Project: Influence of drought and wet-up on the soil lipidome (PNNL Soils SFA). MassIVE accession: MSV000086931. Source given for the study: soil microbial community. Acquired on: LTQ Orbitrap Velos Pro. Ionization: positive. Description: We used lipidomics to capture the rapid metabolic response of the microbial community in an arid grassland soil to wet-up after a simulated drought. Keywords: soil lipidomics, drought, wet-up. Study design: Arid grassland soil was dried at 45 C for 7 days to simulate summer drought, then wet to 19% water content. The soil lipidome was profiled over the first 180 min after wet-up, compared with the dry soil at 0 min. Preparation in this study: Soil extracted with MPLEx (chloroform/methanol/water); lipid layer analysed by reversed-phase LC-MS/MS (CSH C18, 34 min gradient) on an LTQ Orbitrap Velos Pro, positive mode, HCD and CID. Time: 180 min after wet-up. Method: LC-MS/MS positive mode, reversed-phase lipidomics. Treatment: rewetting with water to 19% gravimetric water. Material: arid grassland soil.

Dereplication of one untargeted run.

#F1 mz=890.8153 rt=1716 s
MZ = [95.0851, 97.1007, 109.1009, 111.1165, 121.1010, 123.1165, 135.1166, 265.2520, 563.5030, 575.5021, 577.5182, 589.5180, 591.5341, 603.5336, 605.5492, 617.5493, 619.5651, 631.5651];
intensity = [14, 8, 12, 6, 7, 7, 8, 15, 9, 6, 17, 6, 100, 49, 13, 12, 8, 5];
assignment = ["C7H11+", "C7H13+", "C8H13+", "C8H15+", "C9H13+", "C9H15+", "C10H15+", "C18H33O+", "C36H67O4+", "C37H67O4+", "C37H69O4+", "C38H69O4+", "C38H71O4+", "C39H71O4+", "C39H73O4+", "C40H73O4+", "C40H75O4+", "C41H75O4+"]
Annotation: [M+NH4]+ of TG 53:2, C56H104O6 (rule-based lipid annotation). Sum composition; the individual chains are not resolved.

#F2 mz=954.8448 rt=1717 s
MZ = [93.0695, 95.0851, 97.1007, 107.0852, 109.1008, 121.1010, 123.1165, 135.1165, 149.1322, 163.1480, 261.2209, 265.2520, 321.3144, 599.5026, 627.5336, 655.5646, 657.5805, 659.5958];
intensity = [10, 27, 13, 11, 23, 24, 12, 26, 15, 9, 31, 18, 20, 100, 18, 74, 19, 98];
assignment = ["C7H9+", "C7H11+", "C7H13+", "C8H11+", "C8H13+", "C9H13+", "C9H15+", "C10H15+", "C11H17+", "C12H19+", "C18H29O+", "C18H33O+", "C22H41O+", "C39H67O4+", "C41H71O4+", "C43H75O4+", "C43H77O4+", "C43H79O4+"]
Annotation: triacylglycerol; TG 58:5; C61H108O6; [M+NH4]+.

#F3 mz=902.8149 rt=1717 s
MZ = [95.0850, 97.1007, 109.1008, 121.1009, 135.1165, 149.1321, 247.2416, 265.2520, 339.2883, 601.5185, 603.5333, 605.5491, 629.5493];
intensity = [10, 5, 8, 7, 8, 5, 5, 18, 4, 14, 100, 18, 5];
assignment = ["C7H11+", "C7H13+", "C8H13+", "C9H13+", "C10H15+", "C11H17+", "C18H31+", "C18H33O+", "C21H39O3+", "C39H69O4+", "C39H71O4+", "C39H73O4+", "C41H73O4+"]
Annotation: Level 3: TG 54:3 | C57H104O6 | [M+NH4]+. Sum composition; the individual chains are not resolved.

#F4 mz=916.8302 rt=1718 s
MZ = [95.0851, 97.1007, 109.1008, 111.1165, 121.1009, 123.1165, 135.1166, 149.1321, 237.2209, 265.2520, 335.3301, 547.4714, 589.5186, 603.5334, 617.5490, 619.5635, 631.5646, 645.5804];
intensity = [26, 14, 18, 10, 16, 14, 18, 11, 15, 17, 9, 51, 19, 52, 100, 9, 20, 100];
assignment = ["C7H11+", "C7H13+", "C8H13+", "C8H15+", "C9H13+", "C9H15+", "C10H15+", "C11H17+", "C16H29O+", "C18H33O+", "C23H43O+", "C35H63O4+", "C38H69O4+", "C39H71O4+", "C40H73O4+", "C40H75O4+", "C41H75O4+", "C42H77O4+"]
Annotation: [M+NH4]+ of TG 55:3, C58H106O6 (rule-based lipid annotation).

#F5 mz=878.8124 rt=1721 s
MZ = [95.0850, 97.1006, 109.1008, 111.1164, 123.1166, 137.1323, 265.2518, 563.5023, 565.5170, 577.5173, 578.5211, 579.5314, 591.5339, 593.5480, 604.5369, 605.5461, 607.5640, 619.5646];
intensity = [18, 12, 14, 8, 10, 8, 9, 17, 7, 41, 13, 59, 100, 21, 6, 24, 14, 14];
assignment = ["C7H11+", "C7H13+", "C8H13+", "C8H15+", "C9H15+", "C10H17+", "C18H33O+", "C36H67O4+", "C36H69O4+", "C37H69O4+", "", "C37H71O4+", "C38H71O4+", "C38H73O4+", "", "", "C39H75O4+", "C40H75O4+"]
Annotation: triacylglycerol; TG 52:1; C55H104O6; [M+NH4]+.

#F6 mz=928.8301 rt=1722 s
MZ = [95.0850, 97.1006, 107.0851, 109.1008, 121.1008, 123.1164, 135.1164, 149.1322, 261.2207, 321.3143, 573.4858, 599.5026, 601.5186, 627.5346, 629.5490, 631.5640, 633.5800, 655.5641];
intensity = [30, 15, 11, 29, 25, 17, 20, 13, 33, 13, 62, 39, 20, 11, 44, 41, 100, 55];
assignment = ["C7H11+", "C7H13+", "C8H11+", "C8H13+", "C9H13+", "C9H15+", "C10H15+", "C11H17+", "C18H29O+", "C22H41O+", "C37H65O4+", "C39H67O4+", "C39H69O4+", "C41H71O4+", "C41H73O4+", "C41H75O4+", "C41H77O4+", "C43H75O4+"]
Annotation: [M+NH4]+ of TG 56:4, C59H106O6 (rule-based lipid annotation). Only the total of carbons and double bonds is known.

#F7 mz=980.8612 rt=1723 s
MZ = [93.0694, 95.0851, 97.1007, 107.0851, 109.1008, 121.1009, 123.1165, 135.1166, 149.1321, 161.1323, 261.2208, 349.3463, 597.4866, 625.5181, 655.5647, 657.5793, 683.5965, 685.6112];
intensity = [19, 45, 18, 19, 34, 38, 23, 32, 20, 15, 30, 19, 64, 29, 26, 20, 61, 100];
assignment = ["C7H9+", "C7H11+", "C7H13+", "C8H11+", "C8H13+", "C9H13+", "C9H15+", "C10H15+", "C11H17+", "C12H17+", "C18H29O+", "C24H45O+", "C39H65O4+", "C41H69O4+", "C43H75O4+", "C43H77O4+", "C45H79O4+", "C45H81O4+"]
Annotation: Level 3: TG 60:6 | C63H110O6 | [M+NH4]+.

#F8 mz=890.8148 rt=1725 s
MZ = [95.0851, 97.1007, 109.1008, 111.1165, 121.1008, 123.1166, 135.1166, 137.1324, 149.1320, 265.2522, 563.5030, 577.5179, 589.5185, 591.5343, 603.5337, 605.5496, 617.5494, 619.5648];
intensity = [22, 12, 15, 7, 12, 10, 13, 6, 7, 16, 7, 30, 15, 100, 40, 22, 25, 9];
assignment = ["C7H11+", "C7H13+", "C8H13+", "C8H15+", "C9H13+", "C9H15+", "C10H15+", "C10H17+", "C11H17+", "C18H33O+", "C36H67O4+", "C37H69O4+", "C38H69O4+", "C38H71O4+", "C39H71O4+", "C39H73O4+", "C40H73O4+", "C40H75O4+"]
Annotation: triacylglycerol; TG 53:2; C56H104O6; [M+NH4]+.

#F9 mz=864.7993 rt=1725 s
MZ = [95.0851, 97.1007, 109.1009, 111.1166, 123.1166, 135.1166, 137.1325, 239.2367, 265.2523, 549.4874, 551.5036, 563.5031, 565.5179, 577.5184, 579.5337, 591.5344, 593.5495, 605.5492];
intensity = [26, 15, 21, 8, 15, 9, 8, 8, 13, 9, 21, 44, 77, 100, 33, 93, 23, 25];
assignment = ["C7H11+", "C7H13+", "C8H13+", "C8H15+", "C9H15+", "C10H15+", "C10H17+", "C16H31O+", "C18H33O+", "C35H65O4+", "C35H67O4+", "C36H67O4+", "C36H69O4+", "C37H69O4+", "C37H71O4+", "C38H71O4+", "C38H73O4+", "C39H73O4+"]
Annotation: Lipid: TG 51:1 (C54H102O6, [M+NH4]+).

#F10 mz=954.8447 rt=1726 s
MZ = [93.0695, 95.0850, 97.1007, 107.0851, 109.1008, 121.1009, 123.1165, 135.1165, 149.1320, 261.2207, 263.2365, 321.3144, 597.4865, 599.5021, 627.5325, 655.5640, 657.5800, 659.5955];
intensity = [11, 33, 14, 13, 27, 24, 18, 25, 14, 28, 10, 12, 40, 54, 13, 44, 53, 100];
assignment = ["C7H9+", "C7H11+", "C7H13+", "C8H11+", "C8H13+", "C9H13+", "C9H15+", "C10H15+", "C11H17+", "C18H29O+", "C18H31O+", "C22H41O+", "C39H65O4+", "C39H67O4+", "C41H71O4+", "C43H75O4+", "C43H77O4+", "C43H79O4+"]
Annotation: Lipid: TG 58:5 (C61H108O6, [M+NH4]+).

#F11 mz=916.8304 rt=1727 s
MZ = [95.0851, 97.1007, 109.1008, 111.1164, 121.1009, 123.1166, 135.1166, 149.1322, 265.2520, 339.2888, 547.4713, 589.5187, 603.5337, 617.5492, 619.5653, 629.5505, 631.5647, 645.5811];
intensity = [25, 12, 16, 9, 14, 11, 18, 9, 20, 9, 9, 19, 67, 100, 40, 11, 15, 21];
assignment = ["C7H11+", "C7H13+", "C8H13+", "C8H15+", "C9H13+", "C9H15+", "C10H15+", "C11H17+", "C18H33O+", "C21H39O3+", "C35H63O4+", "C38H69O4+", "C39H71O4+", "C40H73O4+", "C40H75O4+", "C41H73O4+", "C41H75O4+", "C42H77O4+"]
Annotation: Lipid: TG 55:3 (C58H106O6, [M+NH4]+). Sum composition; the individual chains are not resolved.

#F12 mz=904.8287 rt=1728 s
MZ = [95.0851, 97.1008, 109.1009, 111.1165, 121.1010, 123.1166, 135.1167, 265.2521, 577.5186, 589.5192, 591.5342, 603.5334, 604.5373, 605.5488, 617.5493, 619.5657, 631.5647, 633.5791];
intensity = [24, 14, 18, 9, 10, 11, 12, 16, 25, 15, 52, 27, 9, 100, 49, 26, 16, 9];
assignment = ["C7H11+", "C7H13+", "C8H13+", "C8H15+", "C9H13+", "C9H15+", "C10H15+", "C18H33O+", "C37H69O4+", "C38H69O4+", "C38H71O4+", "C39H71O4+", "", "C39H73O4+", "C40H73O4+", "C40H75O4+", "C41H75O4+", "C41H77O4+"]
Annotation: triacylglycerol; TG 54:2; C57H106O6; [M+NH4]+.

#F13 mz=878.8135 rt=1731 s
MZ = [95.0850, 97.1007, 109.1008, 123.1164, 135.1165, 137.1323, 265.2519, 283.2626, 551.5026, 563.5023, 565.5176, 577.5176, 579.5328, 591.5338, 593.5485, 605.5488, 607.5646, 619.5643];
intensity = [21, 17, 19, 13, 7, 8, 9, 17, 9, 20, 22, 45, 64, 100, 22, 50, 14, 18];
assignment = ["C7H11+", "C7H13+", "C8H13+", "C9H15+", "C10H15+", "C10H17+", "C18H33O+", "C18H35O2+", "C35H67O4+", "C36H67O4+", "C36H69O4+", "C37H69O4+", "C37H71O4+", "C38H71O4+", "C38H73O4+", "C39H73O4+", "C39H75O4+", "C40H75O4+"]
Annotation: triacylglycerol; TG 52:1; C55H104O6; [M+NH4]+.

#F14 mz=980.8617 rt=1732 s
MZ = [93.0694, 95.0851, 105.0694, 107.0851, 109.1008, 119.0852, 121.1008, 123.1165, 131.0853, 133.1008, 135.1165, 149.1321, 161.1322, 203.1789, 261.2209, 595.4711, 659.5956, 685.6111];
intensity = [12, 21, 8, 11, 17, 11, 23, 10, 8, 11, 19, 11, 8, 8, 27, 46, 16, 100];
assignment = ["C7H9+", "C7H11+", "C8H9+", "C8H11+", "C8H13+", "C9H11+", "C9H13+", "C9H15+", "C10H11+", "C10H13+", "C10H15+", "C11H17+", "C12H17+", "C15H23+", "C18H29O+", "C39H63O4+", "C43H79O4+", "C45H81O4+"]
Annotation: Lipid: TG 60:6 (C63H110O6, [M+NH4]+).

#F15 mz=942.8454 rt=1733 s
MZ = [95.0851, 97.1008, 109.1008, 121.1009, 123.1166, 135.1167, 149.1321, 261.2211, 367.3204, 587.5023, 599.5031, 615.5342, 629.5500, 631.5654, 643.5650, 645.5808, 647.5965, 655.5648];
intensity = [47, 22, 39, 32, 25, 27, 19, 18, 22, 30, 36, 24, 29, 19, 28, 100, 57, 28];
assignment = ["C7H11+", "C7H13+", "C8H13+", "C9H13+", "C9H15+", "C10H15+", "C11H17+", "C18H29O+", "C23H43O3+", "C38H67O4+", "C39H67O4+", "C40H71O4+", "C41H73O4+", "C41H75O4+", "C42H75O4+", "C42H77O4+", "C42H79O4+", "C43H75O4+"]
Annotation: Level 3: TG 57:4 | C60H108O6 | [M+NH4]+. Only the total of carbons and double bonds is known.

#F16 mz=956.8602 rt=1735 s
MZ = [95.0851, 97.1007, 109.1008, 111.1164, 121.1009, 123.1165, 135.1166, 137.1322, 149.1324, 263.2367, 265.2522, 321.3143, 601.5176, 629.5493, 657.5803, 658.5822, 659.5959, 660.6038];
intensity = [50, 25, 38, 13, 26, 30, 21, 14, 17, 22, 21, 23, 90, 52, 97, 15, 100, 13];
assignment = ["C7H11+", "C7H13+", "C8H13+", "C8H15+", "C9H13+", "C9H15+", "C10H15+", "C10H17+", "C11H17+", "C18H31O+", "C18H33O+", "C22H41O+", "C39H69O4+", "C41H73O4+", "C43H77O4+", "", "C43H79O4+", "C43H80O4+•"]
Annotation: Level 3: TG 58:4 | C61H110O6 | [M+NH4]+.

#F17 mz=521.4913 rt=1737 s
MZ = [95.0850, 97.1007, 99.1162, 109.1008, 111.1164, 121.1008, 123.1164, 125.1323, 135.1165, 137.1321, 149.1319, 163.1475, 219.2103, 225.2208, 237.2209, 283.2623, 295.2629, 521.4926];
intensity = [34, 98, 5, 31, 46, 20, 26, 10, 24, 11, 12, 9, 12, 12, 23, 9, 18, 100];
assignment = ["C7H11+", "C7H13+", "C7H15+", "C8H13+", "C8H15+", "C9H13+", "C9H15+", "C9H17+", "C10H15+", "C10H17+", "C11H17+", "C12H19+", "C16H27+", "C15H29O+", "C16H29O+", "C18H35O2+", "C19H35O2+", "C34H65O3+ (precursor)"]
Annotation: The ion is best explained as C34H65O3+.

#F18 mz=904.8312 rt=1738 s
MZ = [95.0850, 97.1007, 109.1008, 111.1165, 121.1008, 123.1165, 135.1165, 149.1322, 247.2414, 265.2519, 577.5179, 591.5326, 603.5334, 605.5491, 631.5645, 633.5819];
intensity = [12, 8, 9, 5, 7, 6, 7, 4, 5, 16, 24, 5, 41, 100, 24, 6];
assignment = ["C7H11+", "C7H13+", "C8H13+", "C8H15+", "C9H13+", "C9H15+", "C10H15+", "C11H17+", "C18H31+", "C18H33O+", "C37H69O4+", "C38H71O4+", "C39H71O4+", "C39H73O4+", "C41H75O4+", "C41H77O4+"]
Annotation: [M+NH4]+ of TG 54:2, C57H106O6 (rule-based lipid annotation). Sum composition; the individual chains are not resolved.

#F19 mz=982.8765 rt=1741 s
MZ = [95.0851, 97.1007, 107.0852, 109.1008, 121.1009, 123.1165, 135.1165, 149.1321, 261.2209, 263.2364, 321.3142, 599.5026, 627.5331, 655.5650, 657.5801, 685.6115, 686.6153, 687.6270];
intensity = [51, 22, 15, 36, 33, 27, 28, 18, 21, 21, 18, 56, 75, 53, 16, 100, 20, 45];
assignment = ["C7H11+", "C7H13+", "C8H11+", "C8H13+", "C9H13+", "C9H15+", "C10H15+", "C11H17+", "C18H29O+", "C18H31O+", "C22H41O+", "C39H67O4+", "C41H71O4+", "C43H75O4+", "C43H77O4+", "C45H81O4+", "", "C45H83O4+"]
Annotation: [M+NH4]+ of TG 60:5, C63H112O6 (rule-based lipid annotation).

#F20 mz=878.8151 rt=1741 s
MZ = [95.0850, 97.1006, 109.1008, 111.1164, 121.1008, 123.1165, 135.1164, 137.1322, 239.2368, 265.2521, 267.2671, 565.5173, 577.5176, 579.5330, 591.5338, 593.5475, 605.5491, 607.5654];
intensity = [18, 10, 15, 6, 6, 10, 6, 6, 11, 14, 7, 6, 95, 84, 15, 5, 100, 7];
assignment = ["C7H11+", "C7H13+", "C8H13+", "C8H15+", "C9H13+", "C9H15+", "C10H15+", "C10H17+", "C16H31O+", "C18H33O+", "C18H35O+", "C36H69O4+", "C37H69O4+", "C37H71O4+", "C38H71O4+", "C38H73O4+", "C39H73O4+", "C39H75O4+"]
Annotation: triacylglycerol; TG 52:1; C55H104O6; [M+NH4]+. Only the total of carbons and double bonds is known.
